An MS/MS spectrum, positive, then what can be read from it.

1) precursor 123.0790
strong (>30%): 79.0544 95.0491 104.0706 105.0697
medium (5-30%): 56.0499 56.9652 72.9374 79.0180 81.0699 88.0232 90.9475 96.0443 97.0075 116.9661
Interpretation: The ion is C8H11O+. Elutes at 0.0 min.
Annotated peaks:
- m/z 79.0180 C5H3O+ (C3H8 lost)
- m/z 79.0544 C6H7+ (C2H4O lost)
- m/z 81.0699 C6H9+ (C2H2O lost)
- m/z 95.0491 C6H7O+ (C2H4 lost)
- m/z 105.0697 C8H9+ (H2O lost)

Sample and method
Mass spectrometer: Q Exactive
Run type: blank
Method: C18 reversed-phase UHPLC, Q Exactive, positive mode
Dataset: EMP 500 Metabolomics
Keywords: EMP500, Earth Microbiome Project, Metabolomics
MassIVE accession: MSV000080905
